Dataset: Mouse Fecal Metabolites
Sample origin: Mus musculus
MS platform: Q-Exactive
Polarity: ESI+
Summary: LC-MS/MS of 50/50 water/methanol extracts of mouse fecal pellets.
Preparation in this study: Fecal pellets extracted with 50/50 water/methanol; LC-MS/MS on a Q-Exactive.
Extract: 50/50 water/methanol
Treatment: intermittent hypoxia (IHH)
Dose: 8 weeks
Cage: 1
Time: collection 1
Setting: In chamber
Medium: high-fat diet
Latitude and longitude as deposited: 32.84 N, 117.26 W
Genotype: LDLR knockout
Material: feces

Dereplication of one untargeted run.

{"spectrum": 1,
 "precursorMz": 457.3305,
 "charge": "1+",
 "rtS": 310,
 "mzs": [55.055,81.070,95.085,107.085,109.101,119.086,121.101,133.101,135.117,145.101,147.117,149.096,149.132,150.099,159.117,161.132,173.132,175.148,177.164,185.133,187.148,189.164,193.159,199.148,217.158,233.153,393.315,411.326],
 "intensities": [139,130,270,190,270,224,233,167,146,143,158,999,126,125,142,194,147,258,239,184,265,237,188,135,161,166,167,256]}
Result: Level 3: related to the [M+H]+ ion of Betulonic acid, C=C(C)C1CCC2(C(=O)O)CCC3(C)C(CCC4C5(C)CCC(=O)C(C)(C)C5CCC43C)C12, with +O -CH2 (+1.9793 Da). Ion C29H45O4+, neutral C29H44O4. Treat the relationship as a lead only.
Peak assignments: 81.070 = C6H9+; 95.085 = C7H11+; 107.085 = C8H11+; 109.101 = C8H13+; 119.086 = C9H11+; 133.101 = C10H13+; 135.117 = C10H15+; 145.101 = C11H13+; 147.117 = C11H15+; 149.096 = C10H13O+; 149.132 = C11H17+; 159.117 = C12H15+; 161.132 = C12H17+; 173.132 = C13H17+; 175.148 = C13H19+; 177.164 = C13H21+; 185.133 = C14H17+; 187.148 = C14H19+; 189.164 = C14H21+; 193.159 = C13H21O+; 217.158 = C15H21O+; 233.153 = C15H21O2+; 393.315 = C28H41O+; 411.326 = C28H43O2+

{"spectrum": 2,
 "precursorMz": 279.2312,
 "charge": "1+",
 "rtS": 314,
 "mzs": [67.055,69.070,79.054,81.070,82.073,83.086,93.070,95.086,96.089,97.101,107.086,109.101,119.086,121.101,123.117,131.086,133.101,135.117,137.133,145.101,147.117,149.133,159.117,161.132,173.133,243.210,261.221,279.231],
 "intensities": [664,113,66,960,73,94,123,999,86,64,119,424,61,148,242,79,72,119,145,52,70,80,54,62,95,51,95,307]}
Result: Composition C18H31O2+; not identified further. Class: Fatty Acyls. (p = 1.00).
Peak assignments: 67.055 = C5H7+; 69.070 = C5H9+; 79.054 = C6H7+; 81.070 = C6H9+; 83.086 = C6H11+; 93.070 = C7H9+; 95.086 = C7H11+; 97.101 = C7H13+; 107.086 = C8H11+; 109.101 = C8H13+; 119.086 = C9H11+; 123.117 = C9H15+; 131.086 = C10H11+; 133.101 = C10H13+; 135.117 = C10H15+; 137.133 = C10H17+; 145.101 = C11H13+; 147.117 = C11H15+; 149.133 = C11H17+; 161.132 = C12H17+; 243.210 = C18H27+; 261.221 = C18H29O+; 279.231 = precursor

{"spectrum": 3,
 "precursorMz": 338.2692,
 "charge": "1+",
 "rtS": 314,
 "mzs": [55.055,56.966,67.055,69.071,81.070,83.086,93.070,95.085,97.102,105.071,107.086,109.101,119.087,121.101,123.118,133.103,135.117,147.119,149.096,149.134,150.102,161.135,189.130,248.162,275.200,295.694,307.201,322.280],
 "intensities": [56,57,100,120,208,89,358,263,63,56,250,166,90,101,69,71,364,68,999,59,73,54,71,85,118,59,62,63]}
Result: Composition C20H36NO3+; not identified further. (p = 0.91).
Peak assignments: 55.055 = C4H7+; 67.055 = C5H7+; 69.071 = C5H9+; 81.070 = C6H9+; 83.086 = C6H11+; 93.070 = C7H9+; 95.085 = C7H11+; 97.102 = C7H13+; 105.071 = C8H9+; 107.086 = C8H11+; 109.101 = C8H13+; 119.087 = C9H11+; 123.118 = C9H15+; 135.117 = C10H15+; 149.096 = C10H13O+; 275.200 = C18H27O2+
